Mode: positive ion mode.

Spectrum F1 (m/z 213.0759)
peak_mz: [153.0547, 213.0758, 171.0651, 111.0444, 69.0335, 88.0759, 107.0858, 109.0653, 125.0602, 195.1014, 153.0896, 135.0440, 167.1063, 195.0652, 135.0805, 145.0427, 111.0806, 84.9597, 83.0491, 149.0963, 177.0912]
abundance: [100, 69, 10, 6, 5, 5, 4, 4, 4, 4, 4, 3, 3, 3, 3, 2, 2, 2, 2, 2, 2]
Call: C10H13O5+; most likely C10H12O5 as [M+H]+. No structure assigned. (p = 0.93). tR 3.3 min.
Annotated peaks: 213.0758 = precursor | 171.0651 = C8H11O4+ (loss of C2H2O) | 153.0547 = C8H9O3+ (loss of C2H4O2) | 125.0602 = C7H9O2+ (loss of C3H4O3) | 111.0444 = C6H7O2+ (loss of C4H6O3) | 109.0653 = C7H9O+ (loss of C3H4O4) | 107.0858 = C8H11+ (loss of C2H2O5) | 69.0335 = C4H5O+ (loss of C6H8O4)
Possible structures for C10H12O5 [M+H]+ (probability): Asperlin, CC(=O)OC1C=CC(=O)OC1C1OC1C 0.36 | (5-oxo-4,10-dioxatricyclo[5.2.1.02,6]decan-8-yl) acetate, CC(=O)OC1CC2OC1C1C(=O)OCC21 0.04 | CC(=O)OC1CC2OC(=O)CC2C1C=O 0.03 | not listed 0.57

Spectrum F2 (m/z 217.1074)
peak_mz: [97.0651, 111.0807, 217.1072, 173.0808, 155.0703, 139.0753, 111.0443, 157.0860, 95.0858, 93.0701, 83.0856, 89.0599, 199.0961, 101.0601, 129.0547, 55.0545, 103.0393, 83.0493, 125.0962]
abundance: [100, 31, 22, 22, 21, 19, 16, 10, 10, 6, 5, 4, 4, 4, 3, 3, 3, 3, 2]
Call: The ion is C10H17O5+. (p = 1.00). tR 3.3 min.
Annotated peaks: 217.1072 = precursor | 199.0961 = C10H15O4+ (loss of H2O) | 173.0808 = C8H13O4+ (loss of C2H4O) | 157.0860 = C8H13O3+ (loss of C2H4O2) | 155.0703 = C8H11O3+ (loss of C2H6O2) | 139.0753 = C8H11O2+ (loss of C2H6O3) | 111.0807 = C7H11O+ (loss of C3H6O4) | 111.0443 = C6H7O2+ (loss of C4H10O3) | 97.0651 = C6H9O+ (loss of C4H8O4) | 95.0858 = C7H11+ (loss of C3H6O5) | 93.0701 = C7H9+ (loss of C3H8O5) | 89.0599 = C4H9O2+ (loss of C6H8O3) | 83.0856 = C6H11+ (loss of C4H6O5)

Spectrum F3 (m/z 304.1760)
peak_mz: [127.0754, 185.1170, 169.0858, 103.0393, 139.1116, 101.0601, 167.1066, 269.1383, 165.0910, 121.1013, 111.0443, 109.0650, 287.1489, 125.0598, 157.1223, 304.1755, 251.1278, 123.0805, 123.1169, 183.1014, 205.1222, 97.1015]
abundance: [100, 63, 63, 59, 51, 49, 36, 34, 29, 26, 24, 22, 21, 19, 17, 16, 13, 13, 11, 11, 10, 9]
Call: C14H26NO6+; most likely C14H22O6 as [M+NH4]+. No structure assigned. (p = 0.99). tR 3.4 min.
Annotated peaks: 304.1755 = precursor | 287.1489 = C14H23O6+ (loss of NH3) | 269.1383 = C14H21O5+ (loss of H2O + NH3) | 251.1278 = C14H19O4+ (loss of 2 H2O + NH3) | 205.1222 = C13H17O2+ (loss of CH9NO4) | 185.1170 = C10H17O3+ (loss of C4H9NO3) | 183.1014 = C10H15O3+ (loss of C4H11NO3) | 169.0858 = C9H13O3+ (loss of C5H13NO3) | 167.1066 = C10H15O2+ (loss of C4H11NO4) | 165.0910 = C10H13O2+ (loss of C4H13NO4) | 157.1223 = C9H17O2+ (loss of C5H9NO4) | 139.1116 = C9H15O+ (loss of C5H11NO5) | 127.0754 = C7H11O2+ (loss of C7H15NO4) | 125.0598 = C7H9O2+ (loss of C7H17NO4) | 123.1169 = C9H15+ (loss of C5H11NO6) | 123.0805 = C8H11O+ (loss of C6H15NO5) | 121.1013 = C9H13+ (loss of C5H13NO6) | 111.0443 = C6H7O2+ (loss of C8H19NO4) | 109.0650 = C7H9O+ (loss of C7H17NO5) | 103.0393 = C4H7O3+ | 101.0601 = C5H9O2+ | 97.1015 = C7H13+

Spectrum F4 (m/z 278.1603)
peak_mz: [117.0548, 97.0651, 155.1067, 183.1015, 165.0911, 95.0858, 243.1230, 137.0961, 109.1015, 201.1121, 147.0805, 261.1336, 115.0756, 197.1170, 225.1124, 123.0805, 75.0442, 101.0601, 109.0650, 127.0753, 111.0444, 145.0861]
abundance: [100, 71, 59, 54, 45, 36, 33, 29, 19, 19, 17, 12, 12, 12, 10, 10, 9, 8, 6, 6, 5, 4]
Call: C12H24NO6+; most likely C12H20O6 as [M+NH4]+. No structure assigned. (p = 0.99). tR 3.4 min.
Annotated peaks: 261.1336 = C12H21O6+ (loss of NH3) | 243.1230 = C12H19O5+ (loss of H2O + NH3) | 225.1124 = C12H17O4+ (loss of 2 H2O + NH3) | 201.1121 = C10H17O4+ (loss of C2H7NO2) | 197.1170 = C11H17O3+ (loss of CH7NO3) | 183.1015 = C10H15O3+ (loss of C2H9NO3) | 165.0911 = C10H13O2+ (loss of C2H11NO4) | 155.1067 = C9H15O2+ (loss of C3H9NO4) | 147.0805 = C10H11O+ (loss of C2H13NO5) | 145.0861 = C7H13O3+ (loss of C5H11NO3) | 137.0961 = C9H13O+ (loss of C3H11NO5) | 127.0753 = C7H11O2+ (loss of C5H13NO4) | 123.0805 = C8H11O+ (loss of C4H13NO5) | 117.0548 = C5H9O3+ (loss of C7H15NO3) | 115.0756 = C6H11O2+ (loss of C6H13NO4) | 111.0444 = C6H7O2+ (loss of C6H17NO4) | 109.1015 = C8H13+ (loss of C4H11NO6) | 109.0650 = C7H9O+ (loss of C5H15NO5) | 101.0601 = C5H9O2+ (loss of C7H15NO4) | 97.0651 = C6H9O+ (loss of C6H15NO5) | 95.0858 = C7H11+ (loss of C5H13NO6) | 75.0442 = C3H7O2+

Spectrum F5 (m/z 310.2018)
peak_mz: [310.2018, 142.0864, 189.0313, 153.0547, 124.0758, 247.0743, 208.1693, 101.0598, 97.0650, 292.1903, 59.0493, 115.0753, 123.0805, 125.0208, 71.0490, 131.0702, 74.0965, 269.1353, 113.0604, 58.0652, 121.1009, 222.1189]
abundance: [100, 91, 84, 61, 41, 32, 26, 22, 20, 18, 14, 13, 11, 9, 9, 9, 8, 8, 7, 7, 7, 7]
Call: The ion is C17H28NO4+. (p = 0.96). tR 3.4 min.
Annotated peaks: 310.2018 = precursor | 292.1903 = C17H26NO3+ (loss of H2O) | 208.1693 = C13H22NO+ (loss of C4H6O3) | 153.0547 = C8H9O3+ (loss of C9H19NO) | 142.0864 = C7H12NO2+ (loss of C10H16O2) | 131.0702 = C6H11O3+ (loss of C11H17NO) | 124.0758 = C7H10NO+ (loss of C10H18O3) | 123.0805 = C8H11O+ (loss of C9H17NO3) | 121.1009 = C9H13+ (loss of C8H15NO4) | 115.0753 = C6H11O2+ (loss of C11H17NO2) | 113.0604 = C6H9O2+ (loss of C11H19NO2) | 101.0598 = C5H9O2+ | 97.0650 = C6H9O+ | 74.0965 = C4H12N+ | 71.0490 = C4H7O+ | 59.0493 = C3H7O+ | 58.0652 = C3H8N+

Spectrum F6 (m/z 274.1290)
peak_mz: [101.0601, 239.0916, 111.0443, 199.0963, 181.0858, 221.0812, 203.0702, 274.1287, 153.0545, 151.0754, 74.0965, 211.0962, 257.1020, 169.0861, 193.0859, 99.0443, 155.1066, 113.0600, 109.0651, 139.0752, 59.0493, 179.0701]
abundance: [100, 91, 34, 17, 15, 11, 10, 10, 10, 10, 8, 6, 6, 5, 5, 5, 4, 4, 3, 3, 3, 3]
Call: The ion is C12H20NO6+. (p = 0.99). tR 3.4 min.
Annotated peaks: 274.1287 = precursor | 257.1020 = C12H17O6+ (loss of NH3) | 239.0916 = C12H15O5+ (loss of H2O + NH3) | 221.0812 = C12H13O4+ (loss of 2 H2O + NH3) | 211.0962 = C11H15O4+ (loss of CH5NO2) | 203.0702 = C12H11O3+ (loss of H9NO3) | 199.0963 = C10H15O4+ (loss of C2H5NO2) | 193.0859 = C11H13O3+ (loss of CH7NO3) | 181.0858 = C10H13O3+ (loss of C2H7NO3) | 169.0861 = C9H13O3+ (loss of C3H7NO3) | 153.0545 = C8H9O3+ (loss of C4H11NO3) | 151.0754 = C9H11O2+ (loss of C3H9NO4) | 111.0443 = C6H7O2+ (loss of C6H13NO4) | 101.0601 = C5H9O2+ (loss of C7H11NO4) | 99.0443 = C5H7O2+ (loss of C7H13NO4)

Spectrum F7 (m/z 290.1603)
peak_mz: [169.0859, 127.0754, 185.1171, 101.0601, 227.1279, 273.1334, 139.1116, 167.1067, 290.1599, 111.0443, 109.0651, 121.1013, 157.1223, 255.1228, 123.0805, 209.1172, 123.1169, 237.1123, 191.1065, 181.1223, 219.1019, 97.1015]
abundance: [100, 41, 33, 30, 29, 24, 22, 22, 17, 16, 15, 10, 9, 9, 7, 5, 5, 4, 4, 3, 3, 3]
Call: The ion is C13H24NO6+. (p = 0.99). tR 3.4 min.
Annotated peaks: 290.1599 = precursor | 273.1334 = C13H21O6+ (loss of NH3) | 255.1228 = C13H19O5+ (loss of H2O + NH3) | 227.1279 = C12H19O4+ (loss of CH5NO2) | 209.1172 = C12H17O3+ (loss of CH7NO3) | 185.1171 = C10H17O3+ (loss of C3H7NO3) | 169.0859 = C9H13O3+ (loss of C4H11NO3) | 167.1067 = C10H15O2+ (loss of C3H9NO4) | 157.1223 = C9H17O2+ (loss of C4H7NO4) | 139.1116 = C9H15O+ (loss of C4H9NO5) | 127.0754 = C7H11O2+ (loss of C6H13NO4) | 123.1169 = C9H15+ (loss of C4H9NO6) | 123.0805 = C8H11O+ (loss of C5H13NO5) | 121.1013 = C9H13+ (loss of C4H11NO6) | 111.0443 = C6H7O2+ (loss of C7H17NO4) | 109.0651 = C7H9O+ (loss of C6H15NO5) | 101.0601 = C5H9O2+ (loss of C8H15NO4)

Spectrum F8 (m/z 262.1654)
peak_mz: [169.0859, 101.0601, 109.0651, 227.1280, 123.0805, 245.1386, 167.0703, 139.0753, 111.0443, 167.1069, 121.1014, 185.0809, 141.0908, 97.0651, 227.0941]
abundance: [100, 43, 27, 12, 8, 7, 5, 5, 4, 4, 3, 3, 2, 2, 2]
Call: C12H24NO5+; most likely C12H20O5 as [M+NH4]+. No structure assigned. (p = 0.97). tR 3.4 min.
Annotated peaks: 245.1386 = C12H21O5+ (loss of NH3) | 227.1280 = C12H19O4+ (loss of H2O + NH3) | 169.0859 = C9H13O3+ (loss of C3H11NO2) | 167.0703 = C9H11O3+ (loss of C3H13NO2) | 139.0753 = C8H11O2+ (loss of C4H13NO3) | 123.0805 = C8H11O+ (loss of C4H13NO4) | 111.0443 = C6H7O2+ (loss of C6H17NO3) | 109.0651 = C7H9O+ (loss of C5H15NO4) | 101.0601 = C5H9O2+ (loss of C7H15NO3)

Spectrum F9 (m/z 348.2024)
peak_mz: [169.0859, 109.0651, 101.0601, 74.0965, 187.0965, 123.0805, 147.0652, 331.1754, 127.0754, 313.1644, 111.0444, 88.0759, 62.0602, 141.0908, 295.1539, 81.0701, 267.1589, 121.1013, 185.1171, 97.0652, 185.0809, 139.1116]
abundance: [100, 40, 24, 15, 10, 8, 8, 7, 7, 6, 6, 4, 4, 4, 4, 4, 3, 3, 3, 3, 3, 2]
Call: The ion is C16H30NO7+. (p = 0.97). tR 3.4 min.
Annotated peaks: 331.1754 = C16H27O7+ (loss of NH3) | 313.1644 = C16H25O6+ (loss of H2O + NH3) | 187.0965 = C9H15O4+ (loss of C7H15NO3) | 169.0859 = C9H13O3+ (loss of C7H17NO4) | 147.0652 = C6H11O4+ | 141.0908 = C8H13O2+ | 127.0754 = C7H11O2+ | 123.0805 = C8H11O+ | 111.0444 = C6H7O2+ | 109.0651 = C7H9O+ | 101.0601 = C5H9O2+

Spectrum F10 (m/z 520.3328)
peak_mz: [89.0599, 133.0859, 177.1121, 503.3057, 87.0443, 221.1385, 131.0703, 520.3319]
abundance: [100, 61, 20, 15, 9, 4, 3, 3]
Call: Level 2: undecaethylene glycol | C22H46O12 | [M+NH4]+ | OCCOCCOCCOCCOCCOCCOCCOCCOCCOCCOCCO. (Organic oxygen compounds > Organooxygen compounds). tR 3.5 min.
Annotated peaks: 520.3319 = precursor | 503.3057 = C22H47O12+ (loss of NH3) | 221.1385 = C10H21O5+ (*CCOCCOCCOCCOCCO) | 177.1121 = C8H17O4+ (*CCOCCOCCOCCO) | 131.0703 = C6H11O3+ | 89.0599 = C4H9O2+ (*CCOCCO) | 87.0443 = C4H7O2+

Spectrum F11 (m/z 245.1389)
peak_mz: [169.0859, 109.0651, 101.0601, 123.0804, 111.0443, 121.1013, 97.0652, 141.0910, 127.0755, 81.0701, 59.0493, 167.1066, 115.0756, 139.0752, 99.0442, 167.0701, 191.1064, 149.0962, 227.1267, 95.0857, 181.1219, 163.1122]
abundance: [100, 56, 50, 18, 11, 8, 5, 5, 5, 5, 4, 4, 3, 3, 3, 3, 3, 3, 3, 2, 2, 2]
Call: The ion is C12H21O5+. (p = 0.98). tR 3.5 min.
Annotated peaks: 169.0859 = C9H13O3+ (loss of C3H8O2) | 141.0910 = C8H13O2+ (loss of C4H8O3) | 127.0755 = C7H11O2+ (loss of C5H10O3) | 123.0804 = C8H11O+ (loss of C4H10O4) | 121.1013 = C9H13+ (loss of C3H8O5) | 111.0443 = C6H7O2+ (loss of C6H14O3) | 109.0651 = C7H9O+ (loss of C5H12O4) | 101.0601 = C5H9O2+ (loss of C7H12O3) | 97.0652 = C6H9O+ (loss of C6H12O4) | 81.0701 = C6H9+ (loss of C6H12O5) | 59.0493 = C3H7O+ (loss of C9H14O4)

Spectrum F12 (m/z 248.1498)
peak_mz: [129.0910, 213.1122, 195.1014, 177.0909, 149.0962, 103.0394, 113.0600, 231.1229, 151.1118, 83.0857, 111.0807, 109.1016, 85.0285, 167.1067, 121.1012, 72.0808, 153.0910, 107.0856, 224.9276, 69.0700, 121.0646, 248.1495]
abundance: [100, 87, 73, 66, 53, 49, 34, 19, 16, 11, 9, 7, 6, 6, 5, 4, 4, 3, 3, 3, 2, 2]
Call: The ion is C11H22NO5+. (p = 1.00). tR 3.5 min.
Annotated peaks: 248.1495 = precursor | 231.1229 = C11H19O5+ (loss of NH3) | 213.1122 = C11H17O4+ (loss of H2O + NH3) | 195.1014 = C11H15O3+ (loss of 2 H2O + NH3) | 177.0909 = C11H13O2+ (loss of H9NO3) | 167.1067 = C10H15O2+ (loss of CH7NO3) | 151.1118 = C10H15O+ (loss of CH7NO4) | 149.0962 = C10H13O+ (loss of CH9NO4) | 129.0910 = C7H13O2+ (loss of C4H9NO3) | 121.1012 = C9H13+ (loss of C2H9NO5) | 113.0600 = C6H9O2+ (loss of C5H13NO3) | 111.0807 = C7H11O+ (loss of C4H11NO4) | 109.1016 = C8H13+ (loss of C3H9NO5) | 103.0394 = C4H7O3+ (loss of C7H15NO2) | 85.0285 = C4H5O2+ (loss of C7H17NO3) | 83.0857 = C6H11+ (loss of C5H11NO5)

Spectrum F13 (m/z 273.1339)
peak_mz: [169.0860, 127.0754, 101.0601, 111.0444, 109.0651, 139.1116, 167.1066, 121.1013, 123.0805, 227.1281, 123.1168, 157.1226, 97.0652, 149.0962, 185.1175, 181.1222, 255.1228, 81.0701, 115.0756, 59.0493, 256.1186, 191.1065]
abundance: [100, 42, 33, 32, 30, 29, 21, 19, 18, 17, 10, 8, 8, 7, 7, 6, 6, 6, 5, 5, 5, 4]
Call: C13H21O6+; most likely C13H20O6 as [M+H]+. No structure assigned. (p = 0.91). tR 3.5 min.
Annotated peaks: 255.1228 = C13H19O5+ (loss of H2O) | 227.1281 = C12H19O4+ (loss of CH2O2) | 191.1065 = C12H15O2+ (loss of CH6O4) | 185.1175 = C10H17O3+ (loss of C3H4O3) | 181.1222 = C11H17O2+ (loss of C2H4O4) | 169.0860 = C9H13O3+ (loss of C4H8O3) | 167.1066 = C10H15O2+ (loss of C3H6O4) | 157.1226 = C9H17O2+ (loss of C4H4O4) | 149.0962 = C10H13O+ (loss of C3H8O5) | 139.1116 = C9H15O+ (loss of C4H6O5) | 127.0754 = C7H11O2+ (loss of C6H10O4) | 123.1168 = C9H15+ (loss of C4H6O6) | 123.0805 = C8H11O+ (loss of C5H10O5) | 121.1013 = C9H13+ (loss of C4H8O6) | 115.0756 = C6H11O2+ (loss of C7H10O4) | 111.0444 = C6H7O2+ (loss of C7H14O4) | 109.0651 = C7H9O+ (loss of C6H12O5) | 101.0601 = C5H9O2+ (loss of C8H12O4) | 97.0652 = C6H9O+ (loss of C7H12O5) | 81.0701 = C6H9+ (loss of C7H12O6) | 59.0493 = C3H7O+

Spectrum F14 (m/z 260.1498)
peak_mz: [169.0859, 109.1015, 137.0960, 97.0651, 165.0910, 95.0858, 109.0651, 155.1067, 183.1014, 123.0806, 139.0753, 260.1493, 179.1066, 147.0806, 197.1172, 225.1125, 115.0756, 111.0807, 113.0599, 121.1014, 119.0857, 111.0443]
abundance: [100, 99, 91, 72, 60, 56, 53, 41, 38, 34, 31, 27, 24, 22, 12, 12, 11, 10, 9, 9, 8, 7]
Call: The ion is C12H22NO5+. (p = 1.00). tR 3.5 min.
Annotated peaks: 260.1493 = precursor | 225.1125 = C12H17O4+ (loss of H2O + NH3) | 197.1172 = C11H17O3+ (loss of CH5NO2) | 183.1014 = C10H15O3+ (loss of C2H7NO2) | 179.1066 = C11H15O2+ (loss of CH7NO3) | 169.0859 = C9H13O3+ (loss of C3H9NO2) | 165.0910 = C10H13O2+ (loss of C2H9NO3) | 155.1067 = C9H15O2+ (loss of C3H7NO3) | 147.0806 = C10H11O+ (loss of C2H11NO4) | 139.0753 = C8H11O2+ (loss of C4H11NO3) | 137.0960 = C9H13O+ (loss of C3H9NO4) | 123.0806 = C8H11O+ (loss of C4H11NO4) | 121.1014 = C9H13+ (loss of C3H9NO5) | 119.0857 = C9H11+ (loss of C3H11NO5) | 115.0756 = C6H11O2+ (loss of C6H11NO3) | 113.0599 = C6H9O2+ (loss of C6H13NO3) | 111.0807 = C7H11O+ (loss of C5H11NO4) | 111.0443 = C6H7O2+ (loss of C6H15NO3) | 109.1015 = C8H13+ (loss of C4H9NO5) | 109.0651 = C7H9O+ (loss of C5H13NO4) | 97.0651 = C6H9O+ (loss of C6H13NO4) | 95.0858 = C7H11+ (loss of C5H11NO5)

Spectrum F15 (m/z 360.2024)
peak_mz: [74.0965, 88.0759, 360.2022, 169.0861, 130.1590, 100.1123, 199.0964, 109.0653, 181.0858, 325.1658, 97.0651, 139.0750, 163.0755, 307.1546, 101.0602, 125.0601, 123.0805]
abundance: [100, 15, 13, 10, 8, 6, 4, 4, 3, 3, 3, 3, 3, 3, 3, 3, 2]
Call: Ion formula probably C17H30NO7+. (p = 0.53). tR 3.5 min.
Annotated peaks: 360.2022 = precursor | 199.0964 = C10H15O4+ (loss of C7H15NO3) | 169.0861 = C9H13O3+ (loss of C8H17NO4) | 130.1590 = C8H20N+ | 100.1123 = C6H14N+ | 88.0759 = C4H10NO+ | 74.0965 = C4H12N+

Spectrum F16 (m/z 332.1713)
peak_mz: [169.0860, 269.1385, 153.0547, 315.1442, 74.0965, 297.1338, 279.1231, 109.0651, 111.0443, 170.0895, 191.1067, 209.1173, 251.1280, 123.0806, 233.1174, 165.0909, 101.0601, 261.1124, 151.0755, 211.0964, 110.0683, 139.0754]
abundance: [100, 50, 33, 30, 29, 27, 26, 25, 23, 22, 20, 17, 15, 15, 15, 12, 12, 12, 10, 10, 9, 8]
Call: The ion is C15H26NO7+. (p = 0.99). tR 3.6 min.
Annotated peaks: 315.1442 = C15H23O7+ (loss of NH3) | 297.1338 = C15H21O6+ (loss of H2O + NH3) | 279.1231 = C15H19O5+ (loss of 2 H2O + NH3) | 269.1385 = C14H21O5+ (loss of CH5NO2) | 261.1124 = C15H17O4+ (loss of H9NO3) | 251.1280 = C14H19O4+ (loss of CH7NO3) | 233.1174 = C14H17O3+ (loss of CH9NO4) | 211.0964 = C11H15O4+ (loss of C4H11NO3) | 209.1173 = C12H17O3+ (loss of C3H9NO4) | 191.1067 = C12H15O2+ (loss of C3H11NO5) | 169.0860 = C9H13O3+ (loss of C6H13NO4) | 165.0909 = C10H13O2+ (loss of C5H13NO5) | 153.0547 = C8H9O3+ (loss of C7H17NO4) | 151.0755 = C9H11O2+ (loss of C6H15NO5) | 139.0754 = C8H11O2+ (loss of C7H15NO5) | 123.0806 = C8H11O+ | 111.0443 = C6H7O2+ | 109.0651 = C7H9O+ | 101.0601 = C5H9O2+

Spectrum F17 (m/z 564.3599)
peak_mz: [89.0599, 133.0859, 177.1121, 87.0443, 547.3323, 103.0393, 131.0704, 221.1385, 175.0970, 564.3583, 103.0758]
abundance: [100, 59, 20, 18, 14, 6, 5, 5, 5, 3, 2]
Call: C24H50O13, seen as [M+NH4]+. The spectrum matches dodecaethylene glycol, C(COCCOCCO)OCCOCCOCCOCCOCCOCCOCCOCCOCCO (MSI level 2). Class: Organooxygen compounds. tR 3.6 min.
Annotated peaks: 564.3583 = precursor | 547.3323 = C24H51O13+ (loss of NH3) | 221.1385 = C10H21O5+ (*CCOCCOCCOCCOCCO) | 177.1121 = C8H17O4+ (*CCOCCOCCOCCO) | 175.0970 = C8H15O4+ | 131.0704 = C6H11O3+ | 89.0599 = C4H9O2+ (*CCOCCO) | 87.0443 = C4H7O2+

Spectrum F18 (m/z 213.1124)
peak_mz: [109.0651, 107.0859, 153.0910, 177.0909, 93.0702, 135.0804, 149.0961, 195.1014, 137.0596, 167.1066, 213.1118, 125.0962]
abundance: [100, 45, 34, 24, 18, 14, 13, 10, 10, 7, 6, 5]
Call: The ion is C11H17O4+. (p = 1.00). tR 3.6 min.
Annotated peaks: 213.1118 = precursor | 195.1014 = C11H15O3+ (loss of H2O) | 177.0909 = C11H13O2+ (loss of 2 H2O) | 167.1066 = C10H15O2+ (loss of CH2O2) | 153.0910 = C9H13O2+ (loss of C2H4O2) | 149.0961 = C10H13O+ (loss of CH2O2 + H2O) | 137.0596 = C8H9O2+ (loss of C3H8O2) | 135.0804 = C9H11O+ (loss of C2H6O3) | 125.0962 = C8H13O+ (loss of C3H4O3) | 109.0651 = C7H9O+ (loss of C4H8O3) | 107.0859 = C8H11+ (loss of C3H6O4) | 93.0702 = C7H9+ (loss of C4H8O4)

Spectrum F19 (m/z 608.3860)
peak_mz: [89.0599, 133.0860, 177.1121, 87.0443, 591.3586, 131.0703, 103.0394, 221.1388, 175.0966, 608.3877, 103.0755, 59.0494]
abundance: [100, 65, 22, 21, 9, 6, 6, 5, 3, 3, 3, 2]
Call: Level 3: C26H54O14 | [M+NH4]+ | HO-PEG13-OH or isomer | OCCOCCOCCOCCOCCOCCOCCOCCOCCOCCOCCOCCOCCO. tR 3.7 min.
Annotated peaks: 608.3877 = precursor | 221.1388 = C10H21O5+ | 177.1121 = C8H17O4+ | 89.0599 = C4H9O2+ | 87.0443 = C4H7O2+

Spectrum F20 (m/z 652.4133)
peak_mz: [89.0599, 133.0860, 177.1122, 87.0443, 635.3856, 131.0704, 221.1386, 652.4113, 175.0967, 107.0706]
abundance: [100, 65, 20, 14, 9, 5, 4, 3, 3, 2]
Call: C28H58O15, [M+NH4]+: HO-PEG14-OH or an isomer (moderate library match). OCCOCCOCCOCCOCCOCCOCCOCCOCCOCCOCCOCCOCCOCCO. tR 3.7 min.
Annotated peaks: 652.4113 = precursor | 635.3856 = C28H59O15+ (loss of NH3) | 221.1386 = C10H21O5+ | 177.1122 = C8H17O4+ | 175.0967 = C8H15O4+ | 131.0704 = C6H11O3+ | 89.0599 = C4H9O2+ | 87.0443 = C4H7O2+

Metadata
Organism listed for the study: Cyanobacteria
Instrument: Q Exactive
Study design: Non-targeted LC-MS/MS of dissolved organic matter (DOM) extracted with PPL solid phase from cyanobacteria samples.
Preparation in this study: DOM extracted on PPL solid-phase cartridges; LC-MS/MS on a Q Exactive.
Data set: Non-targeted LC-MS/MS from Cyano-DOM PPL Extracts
